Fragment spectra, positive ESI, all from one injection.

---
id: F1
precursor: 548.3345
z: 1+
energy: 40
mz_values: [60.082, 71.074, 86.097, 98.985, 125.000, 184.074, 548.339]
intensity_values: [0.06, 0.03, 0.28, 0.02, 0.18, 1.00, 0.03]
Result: Composition C27H51NO8P+; not identified further. Observed at 1.4 min.
Peak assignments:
  548.339 = C27H51NO8P+ (precursor)
  184.074 = C5H15NO4P+
  125.000 = C2H6O4P+
  86.097 = C5H12N+
  60.082 = C3H10N+

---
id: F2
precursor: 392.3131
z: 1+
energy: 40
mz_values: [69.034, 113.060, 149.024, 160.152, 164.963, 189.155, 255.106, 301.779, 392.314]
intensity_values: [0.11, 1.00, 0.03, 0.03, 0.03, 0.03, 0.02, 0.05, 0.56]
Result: Composition C22H43NNaO3+; not identified further. Another ion of the same compound would help confirm this. Observed at 1.4 min.
Peak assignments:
  392.314 = C22H43NNaO3+ (precursor)
  113.060 = C6H9O2+
  69.034 = C4H5O+

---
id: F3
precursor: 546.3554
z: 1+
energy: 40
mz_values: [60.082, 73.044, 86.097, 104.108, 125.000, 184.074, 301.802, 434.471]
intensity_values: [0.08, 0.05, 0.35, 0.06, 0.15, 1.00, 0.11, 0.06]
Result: Level 3: LPC 20:3 | C28H52NO7P | [M+H]+. The chain is known only by its carbons and double bonds. Observed at 1.4 min.
Peak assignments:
  184.074 = C5H15NO4P+
  125.000 = C2H6O4P+
  104.108 = C5H14NO+
  86.097 = C5H12N+
  60.082 = C3H10N+

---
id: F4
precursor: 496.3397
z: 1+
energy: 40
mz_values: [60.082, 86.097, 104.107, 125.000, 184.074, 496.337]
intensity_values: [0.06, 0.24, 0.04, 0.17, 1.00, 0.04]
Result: LPC 16:0, C24H50NO7P, [M+H]+; lysophosphatidylcholine by its class-specific fragments. Observed at 1.4 min.
Peak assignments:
  496.337 = C24H51NO7P+ (precursor)
  184.074 = C5H15NO4P+
  125.000 = C2H6O4P+
  104.107 = C5H14NO+
  86.097 = C5H12N+
  60.082 = C3H10N+

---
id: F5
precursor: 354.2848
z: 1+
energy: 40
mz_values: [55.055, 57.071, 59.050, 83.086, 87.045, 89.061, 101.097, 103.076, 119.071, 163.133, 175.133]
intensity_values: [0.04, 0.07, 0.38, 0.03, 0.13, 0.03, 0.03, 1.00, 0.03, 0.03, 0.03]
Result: C17H40NO6+; most likely C17H36O6 as [M+NH4]+. No structure assigned. Likely class: Organooxygen compounds. Observed at 1.4 min.
Peak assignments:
  103.076 = C5H11O2+
  87.045 = C4H7O2+
  59.050 = C3H7O+
  57.071 = C4H9+
Structure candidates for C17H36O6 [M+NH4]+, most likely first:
  0.38 CCCCOCCOCCOCOCCOCCOCCCC
  0.62 none of these

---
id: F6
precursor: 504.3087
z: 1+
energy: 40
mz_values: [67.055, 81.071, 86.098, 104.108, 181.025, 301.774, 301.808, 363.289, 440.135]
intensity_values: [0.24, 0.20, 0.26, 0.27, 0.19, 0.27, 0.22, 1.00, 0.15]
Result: Lipid: LPE 20:3 (C25H46NO7P, [M+H]+). Observed at 1.4 min.
Peak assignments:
  81.071 = C6H9+
  67.055 = C5H7+

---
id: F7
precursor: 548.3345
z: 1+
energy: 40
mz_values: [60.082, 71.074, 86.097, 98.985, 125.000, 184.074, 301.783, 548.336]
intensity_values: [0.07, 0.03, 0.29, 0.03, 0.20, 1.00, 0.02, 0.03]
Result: Composition C27H51NO8P+; not identified further. Observed at 1.4 min.
Peak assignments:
  548.336 = C27H51NO8P+ (precursor)
  184.074 = C5H15NO4P+
  125.000 = C2H6O4P+
  86.097 = C5H12N+
  60.082 = C3H10N+

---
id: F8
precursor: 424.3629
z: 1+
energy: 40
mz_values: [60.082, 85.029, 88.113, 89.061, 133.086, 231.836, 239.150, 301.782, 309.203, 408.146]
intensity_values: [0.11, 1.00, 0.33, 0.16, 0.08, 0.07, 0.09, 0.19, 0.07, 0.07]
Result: Composition C22H50NO6+; not identified further. Likely class: Organooxygen compounds. Observed at 1.4 min.
Peak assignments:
  239.150 = C10H23O6+
  85.029 = C4H5O2+

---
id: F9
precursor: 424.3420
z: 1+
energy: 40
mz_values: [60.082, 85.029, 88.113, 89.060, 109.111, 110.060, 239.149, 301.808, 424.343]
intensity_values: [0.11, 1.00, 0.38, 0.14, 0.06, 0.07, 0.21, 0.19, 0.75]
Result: Composition C25H46NO4+; not identified further. Likely class: Fatty Acyls. Observed at 1.5 min.
Peak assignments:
  424.343 = C25H46NO4+ (precursor)
  88.113 = C5H14N+
  85.029 = C4H5O2+
  60.082 = C3H10N+

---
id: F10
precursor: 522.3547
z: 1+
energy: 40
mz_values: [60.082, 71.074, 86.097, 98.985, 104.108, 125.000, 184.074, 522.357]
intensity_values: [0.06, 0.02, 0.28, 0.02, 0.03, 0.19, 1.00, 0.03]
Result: LPC 18:1, C26H52NO7P, [M+H]+; lysophosphatidylcholine by its class-specific fragments. Observed at 1.5 min.
Peak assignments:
  522.357 = C26H53NO7P+ (precursor)
  184.074 = C5H15NO4P+
  125.000 = C2H6O4P+
  86.097 = C5H12N+
  60.082 = C3H10N+

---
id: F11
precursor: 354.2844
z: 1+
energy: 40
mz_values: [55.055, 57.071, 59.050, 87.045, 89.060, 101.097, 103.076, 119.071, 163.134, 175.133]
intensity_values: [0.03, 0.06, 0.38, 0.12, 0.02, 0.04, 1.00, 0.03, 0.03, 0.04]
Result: C17H40NO6+; most likely C17H36O6 as [M+NH4]+. No structure assigned. Likely class: Organooxygen compounds. Observed at 1.5 min.
Peak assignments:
  175.133 = C9H19O3+
  103.076 = C5H11O2+
  87.045 = C4H7O2+
  59.050 = C3H7O+
  57.071 = C4H9+
Structure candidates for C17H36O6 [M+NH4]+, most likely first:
  0.38 CCCCOCCOCCOCOCCOCCOCCCC
  0.62 none of these

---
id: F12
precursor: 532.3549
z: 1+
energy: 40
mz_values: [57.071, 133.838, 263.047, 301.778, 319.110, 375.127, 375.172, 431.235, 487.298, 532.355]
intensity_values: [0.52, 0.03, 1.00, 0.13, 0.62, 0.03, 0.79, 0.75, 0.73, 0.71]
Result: No annotation. Observed at 1.5 min.

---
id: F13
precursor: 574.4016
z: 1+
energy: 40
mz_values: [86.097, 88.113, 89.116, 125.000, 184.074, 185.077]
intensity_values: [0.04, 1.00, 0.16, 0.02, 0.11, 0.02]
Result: Not annotated. Observed at 1.5 min.

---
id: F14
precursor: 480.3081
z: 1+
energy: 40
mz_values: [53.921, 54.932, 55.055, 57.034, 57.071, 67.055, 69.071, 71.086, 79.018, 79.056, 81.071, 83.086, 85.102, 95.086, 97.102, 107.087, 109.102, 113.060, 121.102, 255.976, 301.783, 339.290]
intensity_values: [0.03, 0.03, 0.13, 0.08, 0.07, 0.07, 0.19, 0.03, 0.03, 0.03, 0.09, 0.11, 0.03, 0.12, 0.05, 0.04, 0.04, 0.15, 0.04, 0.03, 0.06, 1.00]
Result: [M+H]+ of LPE 18:1, C23H46NO7P (rule-based lipid annotation). Double-bond position and branching are not determined. Observed at 1.5 min.
Peak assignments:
  121.102 = C9H13+
  113.060 = C6H9O2+
  109.102 = C8H13+
  97.102 = C7H13+
  95.086 = C7H11+
  83.086 = C6H11+
  81.071 = C6H9+
  69.071 = C5H9+
  67.055 = C5H7+
  57.071 = C4H9+
  57.034 = C3H5O+
  55.055 = C4H7+

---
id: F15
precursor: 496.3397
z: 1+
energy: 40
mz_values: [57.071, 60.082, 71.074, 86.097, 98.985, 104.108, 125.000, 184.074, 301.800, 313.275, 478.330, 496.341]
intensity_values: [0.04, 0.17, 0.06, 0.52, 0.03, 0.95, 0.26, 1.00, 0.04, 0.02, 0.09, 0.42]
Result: Level 3: LPC 16:0 | C24H50NO7P | [M+H]+. Observed at 1.6 min.
Peak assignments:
  496.341 = C24H51NO7P+ (precursor)
  184.074 = C5H15NO4P+
  125.000 = C2H6O4P+
  104.108 = C5H14NO+
  86.097 = C5H12N+
  60.082 = C3H10N+

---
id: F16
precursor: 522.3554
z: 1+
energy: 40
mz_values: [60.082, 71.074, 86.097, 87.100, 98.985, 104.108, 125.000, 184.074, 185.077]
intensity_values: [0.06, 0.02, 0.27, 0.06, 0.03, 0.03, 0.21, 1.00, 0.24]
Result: lysophosphatidylcholine; LPC 18:1; C26H52NO7P; [M+H]+. Observed at 1.6 min.
Peak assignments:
  184.074 = C5H15NO4P+
  125.000 = C2H6O4P+
  86.097 = C5H12N+
  60.082 = C3H10N+

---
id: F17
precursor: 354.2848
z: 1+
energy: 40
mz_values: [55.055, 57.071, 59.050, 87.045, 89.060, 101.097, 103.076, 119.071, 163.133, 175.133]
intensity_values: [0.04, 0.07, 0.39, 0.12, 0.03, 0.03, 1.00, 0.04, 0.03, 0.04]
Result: C17H40NO6+; most likely C17H36O6 as [M+NH4]+. No structure assigned. Likely class: Organooxygen compounds. Observed at 1.6 min.
Peak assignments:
  103.076 = C5H11O2+
  87.045 = C4H7O2+
  59.050 = C3H7O+
  57.071 = C4H9+
Structure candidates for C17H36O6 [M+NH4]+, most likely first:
  0.38 CCCCOCCOCCOCOCCOCCOCCCC
  0.62 none of these

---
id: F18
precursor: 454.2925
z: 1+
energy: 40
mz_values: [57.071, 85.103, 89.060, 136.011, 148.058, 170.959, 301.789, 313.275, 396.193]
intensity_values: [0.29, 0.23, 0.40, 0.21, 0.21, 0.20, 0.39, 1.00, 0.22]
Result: LPE 16:0, C21H44NO7P, [M+H]+; lysophosphatidylethanolamine by its class-specific fragments. Observed at 1.6 min.
Peak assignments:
  313.275 = C19H37O3+
  89.060 = C4H9O2+
  85.103 = C6H13+
  57.071 = C4H9+

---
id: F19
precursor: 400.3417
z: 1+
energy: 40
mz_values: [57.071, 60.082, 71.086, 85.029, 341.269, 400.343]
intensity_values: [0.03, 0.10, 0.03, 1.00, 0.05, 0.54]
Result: Composition C23H46NO4+; not identified further. Likely class: Fatty Acyls. Observed at 1.6 min.
Peak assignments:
  400.343 = C23H46NO4+ (precursor)
  85.029 = C4H5O2+
  60.082 = C3H10N+

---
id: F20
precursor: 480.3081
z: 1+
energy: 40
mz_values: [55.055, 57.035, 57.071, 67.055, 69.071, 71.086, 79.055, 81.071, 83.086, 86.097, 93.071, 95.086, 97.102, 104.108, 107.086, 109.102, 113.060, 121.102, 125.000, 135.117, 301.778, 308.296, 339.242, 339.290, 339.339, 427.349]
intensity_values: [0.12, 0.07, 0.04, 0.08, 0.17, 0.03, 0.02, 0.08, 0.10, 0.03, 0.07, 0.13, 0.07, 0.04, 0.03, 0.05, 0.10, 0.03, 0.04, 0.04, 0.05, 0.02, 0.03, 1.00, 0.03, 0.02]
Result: [M+H]+ of LPE 18:1, C23H46NO7P (rule-based lipid annotation). Observed at 1.6 min.
Peak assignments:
  113.060 = C6H9O2+
  109.102 = C8H13+
  97.102 = C7H13+
  95.086 = C7H11+
  93.071 = C7H9+
  83.086 = C6H11+
  81.071 = C6H9+
  69.071 = C5H9+
  67.055 = C5H7+
  57.071 = C4H9+
  57.035 = C3H5O+
  55.055 = C4H7+

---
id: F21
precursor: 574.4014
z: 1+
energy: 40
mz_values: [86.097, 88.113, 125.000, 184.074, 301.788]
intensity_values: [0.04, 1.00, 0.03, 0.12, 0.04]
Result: Unassigned. Observed at 1.6 min.

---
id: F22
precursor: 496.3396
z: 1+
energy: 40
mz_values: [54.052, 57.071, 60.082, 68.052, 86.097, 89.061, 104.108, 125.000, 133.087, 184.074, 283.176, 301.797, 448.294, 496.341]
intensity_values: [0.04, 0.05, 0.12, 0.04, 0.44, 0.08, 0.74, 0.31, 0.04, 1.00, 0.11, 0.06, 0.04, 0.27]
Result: LPC 16:0, C24H50NO7P, [M+H]+; lysophosphatidylcholine by its class-specific fragments. Observed at 1.6 min.
Peak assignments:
  496.341 = C24H51NO7P+ (precursor)
  184.074 = C5H15NO4P+
  125.000 = C2H6O4P+
  104.108 = C5H14NO+
  86.097 = C5H12N+
  60.082 = C3H10N+
  57.071 = C4H9+

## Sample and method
Organism: Homo sapiens
Acquired on: Thermo Q Exactive HF hybrid Orbitrap
Strain: A549
Time: 4 days
Treatment: mock infection (DMEM only)
Material: A549 cells
Data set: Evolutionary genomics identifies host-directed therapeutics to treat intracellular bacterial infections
